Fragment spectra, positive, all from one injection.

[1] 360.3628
91.0543:40[C7H7+] 119.0857:14[C9H11+] 240.2689:2[C16H34N+] 268.3002:26[C18H38N+ (C7H8 lost)] 360.3629:100[C25H46N+ precursor]
Interpretation: [M]+ of C25H46N: Cetalkonium, CCCCCCCCCCCCCCCC[N+](C)(C)Cc1ccccc1, or an isomer much like it. Likely class: Benzene and substituted derivatives. tR 11.4 min.
Ranked candidates for C25H46N [M]+: 97% Cetalkonium, CCCCCCCCCCCCCCCC[N+](C)(C)Cc1ccccc1 | 3% not listed

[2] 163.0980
81.0450:28[C4H5N2+ (C4H6N2 lost)] 82.0527:23 95.0605:11[C5H7N2+ (C3H4N2 lost)] 97.0762:13[C5H9N2+ (C3H2N2 lost)] 120.0557:3 121.0761:5[C7H9N2+ (CH2N2 lost)] 122.0714:100[C6H8N3+ (C2H3N lost)] 123.0792:23[C6H9N3+•] 136.0871:33[C7H10N3+ (HCN lost)] 140.0820:13 146.0716:3 163.0980:80[C8H11N4+ precursor]
Interpretation: The ion is C8H11N4+. tR 11.8 min.

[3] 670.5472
81.0702:4 83.0858:12[C6H11+] 85.1013:8[C6H13+] 89.0599:3 97.1013:20[C7H13+] 99.0807:5[C6H11O+] 101.0963:21[C6H13O+] 109.1012:2 111.1170:10[C8H15+] 113.1326:33[C8H17+] 115.0754:7[C6H11O2+] 117.0911:100[C6H13O2+] 119.1067:4[C6H15O2+] 153.1643:3 159.1381:7[C9H19O2+] 171.1745:20[C11H23O+] 175.1333:15[C9H19O3+] 212.2007:2 229.2169:18[C14H29O2+] 233.1751:12[C12H25O4+] 287.2579:7[C17H35O3+] 447.3490:3
Interpretation: C35H76NO10+; most likely C35H72O10 as [M+NH4]+. No structure assigned. Likely class: Organooxygen compounds. tR 11.8 min.
Ranked candidates for C35H72O10 [M+NH4]+: 14% CCCCCCCCOCC(C)OCC(C)OCC(C)OCC(C)OCC(C)OCC(C)OCC(C)OCC(C)OCC(C)O (in silico) | 86% not listed

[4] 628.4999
83.0857:17[C6H11+] 85.1014:9[C6H13+] 87.0442:8[C4H7O2+] 89.0599:47[C4H9O2+] 97.1013:26[C7H13+] 101.0962:21[C6H13O+] 103.0755:9[C5H11O2+] 111.1170:13[C8H15+] 113.1326:38[C8H17+] 115.0755:8[C6H11O2+] 117.0911:100[C6H13O2+] 125.0963:6[C8H13O+] 133.0860:38 151.0968:10[C6H15O4+] 171.1745:23[C11H23O+] 175.1333:10[C9H19O3+] 191.1277:7[C9H19O4+] 209.1389:6[C9H21O5+] 229.2166:22[C14H29O2+] 233.1748:7[C12H25O4+] 287.2587:7[C17H35O3+] 628.5029:6[C32H70NO10+ precursor]
Interpretation: C32H70NO10+; most likely C32H66O10 as [M+NH4]+. No structure assigned. tR 11.1 min.
Ranked candidates for C32H66O10 [M+NH4]+: 21% CCCCCCCCOCC(C)OCC(C)OCC(C)OCC(C)OCC(C)OCC(C)OCCOCCOCCO (in silico) | 79% not listed

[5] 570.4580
81.0700:4[C6H9+] 83.0857:3 85.1013:13[C6H13+] 87.0443:6[C4H7O2+] 89.0599:100[C4H9O2+] 95.0856:4[C7H11+] 107.0702:2 109.1013:6[C8H13+] 117.0912:3 121.1013:2 130.0864:3 133.0861:65 177.1125:19[C8H17O4+] 183.2110:4 221.1387:3 239.1496:2 283.1763:4 327.2019:3 371.2282:14[C16H35O9+] 489.3587:4 552.5355:6 553.4330:5[C29H61O9+ (NH3 lost)]
Interpretation: C29H64NO9+; most likely C29H60O9 as [M+NH4]+. No structure assigned. Likely class: Organooxygen compounds. tR 11.5 min.
Ranked candidates for C29H60O9 [M+NH4]+: 26% CCCCCCCCCCCC(C)OCCOCCOCCOCCOCCOCCOCCOCCO | 14% CCCCCCCCCCCCCOCCOCCOCCOCCOCCOCCOCCOCCO | 4% CCCCCCCCCCC(CC)OCCOCCOCCOCCOCCOCCOCCOCCO (in silico) | 3% CCCCCCC(CCCCCC)OCCOCCOCCOCCOCCOCCOCCOCCO (in silico) | 53% not listed

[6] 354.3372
81.0700:8[C6H9+] 83.0856:10[C6H11+] 90.0913:100[C4H12NO+] 93.0698:3 95.0855:10[C7H11+] 97.0648:2 97.1011:9[C7H13+] 107.0855:3 109.1011:6[C8H13+] 111.0804:2 111.1167:4[C8H15+] 121.1011:7[C9H13+] 123.1167:2 135.1167:7[C10H15+] 149.1324:4 247.2420:5 265.2526:7[C18H33O+ (C4H11NO lost)] 282.2791:9[C18H36NO+ (C4H8O lost)] 337.3100:2 354.3367:20[C22H44NO2+ precursor]
Interpretation: The ion is C22H44NO2+. tR 11.5 min.

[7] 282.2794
81.0701:32[C6H9+] 83.0857:60[C6H11+] 93.0699:17[C7H9+] 95.0856:38[C7H11+] 97.0648:18[C6H9O+] 97.1012:62[C7H13+] 100.0757:23[C5H10NO+] 107.0856:18[C8H11+] 109.1012:25[C8H13+] 111.0805:19[C7H11O+] 111.1169:30[C8H15+] 114.0914:23[C6H12NO+] 121.1012:27[C9H13+] 123.1168:12[C9H15+] 125.0961:13[C8H13O+] 128.1070:14[C7H14NO+] 135.1168:34[C10H15+] 149.1326:26[C11H17+] 163.1481:15 247.2422:45[C18H31+ (H2O + NH3 lost)] 265.2528:36[C18H33O+ (NH3 lost)] 282.2793:100[C18H36NO+ precursor]
Interpretation: The ion is C18H36NO+. Likely class: Fatty Acyls. tR 11.2 min.

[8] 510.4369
83.0857:8[C6H11+] 85.1014:100[C6H13+] 89.0598:41 97.1013:6[C7H13+] 99.1169:10[C7H15+] 101.0962:6[C6H13O+] 103.0754:12[C5H11O2+] 111.1169:4 115.0754:3 117.0911:32[C6H13O2+] 133.0860:24 141.1639:11[C10H21+] 161.1174:4[C8H17O3+] 175.1334:3 177.1124:7 194.1179:2 199.2058:7[C13H27O+] 243.2324:5[C15H31O2+] 257.2479:12[C16H33O2+] 283.1754:8[C12H27O7+] 447.3470:3 493.4110:7[C27H57O7+ (NH3 lost)]
Interpretation: C27H60NO7+; most likely C27H56O7 as [M+NH4]+. No structure assigned. tR 11.4 min.
Ranked candidates for C27H56O7 [M+NH4]+: 16% CCCCCCCCCCOCC(C)OCC(C)OCC(C)OCC(C)OCC(C)OCCO (in silico) | 3% CCCCCCCCCCOCC(C)OCC(C)OCC(C)OCC(C)OCCOCCOC (in silico) | 81% not listed

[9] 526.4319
81.0700:5[C6H9+] 85.1014:14[C6H13+] 87.0442:12[C4H7O2+] 89.0599:100 93.0701:3 95.0857:4[C7H11+] 97.1014:3 103.0391:5[C4H7O3+] 109.1014:3 117.0908:3 131.0704:3 133.0860:66 135.1167:3 177.1125:20 183.2105:3 221.1378:3 238.2530:8[C16H32N+] 250.2533:37[C17H32N+] 268.2633:3 283.1765:3 327.2018:23[C14H31O8+] 509.4034:6
Interpretation: The ion is C27H60NO8+. tR 11.3 min.

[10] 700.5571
83.0859:17[C6H11+] 85.1014:7[C6H13+] 87.0442:7[C4H7O2+] 89.0599:37[C4H9O2+] 97.1013:25[C7H13+] 99.0805:7[C6H11O+] 101.0961:24[C6H13O+] 111.1170:13[C8H15+] 113.1326:42[C8H17+] 115.0755:11[C6H11O2+] 117.0911:100[C6H13O2+] 133.0863:6 147.1017:7[C7H15O3+] 153.1641:8[C11H21+] 159.1384:6[C9H19O2+] 171.1746:24[C11H23O+] 175.1331:13[C9H19O3+] 229.2164:23[C14H29O2+] 233.1747:7[C12H25O4+] 264.2690:6[C18H34N+] 287.2603:8 620.4421:13
Interpretation: C36H78NO11+; most likely C36H74O11 as [M+NH4]+. No structure assigned. Likely class: Organooxygen compounds. tR 11.5 min.
Ranked candidates for C36H74O11 [M+NH4]+: 17% CCCCCCCCOCC(C)OCC(C)OCC(C)OCC(C)OCC(C)OCC(C)OCC(C)OCC(C)OCCOCCO (in silico) | 83% not listed

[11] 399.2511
81.0701:6 83.0857:29[C6H11+] 88.0759:3 95.0857:7 97.1012:6 98.9843:17[H4O4P+] 101.0962:38[C6H13O+] 105.0700:3 106.0865:7 109.1014:6 121.1012:4 124.9998:5[C2H6O4P+] 135.1168:4 142.1229:3 143.0105:18[C2H8O5P+] 145.1013:3 197.1902:13 199.0731:100[C6H16O5P+] 243.0987:3[C8H20O6P+] 299.1620:37[C12H28O6P+] 381.3152:8 399.2529:5[C18H40O7P+ precursor]
Interpretation: Level 3: C18H39O7P | [M+H]+ | Tri(butoxyethyl)phosphate or isomer | CCCCOCCOP(=O)(OCCOCCCC)OCCOCCCC. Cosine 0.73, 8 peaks. tR 11.5 min.

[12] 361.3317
85.1013:19[C6H13+] 89.0598:100 91.0543:18[C7H7+] 92.0576:7 107.0704:8[C4H11O3+] 119.0857:6[C9H11+] 120.0890:3 130.0863:3 133.0861:13 151.0967:57[C6H15O4+] 268.2998:5 269.3033:9
Interpretation: C21H45O4+; most likely C21H44O4 as [M+H]+. No structure assigned. tR 11.6 min.
Ranked candidates for C21H44O4 [M+H]+: 43% 2-[2-(2-pentadecoxyethoxy)ethoxy]ethanol, CCCCCCCCCCCCCCCOCCOCCOCCO | 4% 2-[2-[2-(3,7,11-trimethyldodecoxy)ethoxy]ethoxy]ethanol, CC(C)CCCC(C)CCCC(C)CCOCCOCCOCCO | 53% not listed

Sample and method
Source given for the study: environmental samples
Acquired on: Q Exactive
Sample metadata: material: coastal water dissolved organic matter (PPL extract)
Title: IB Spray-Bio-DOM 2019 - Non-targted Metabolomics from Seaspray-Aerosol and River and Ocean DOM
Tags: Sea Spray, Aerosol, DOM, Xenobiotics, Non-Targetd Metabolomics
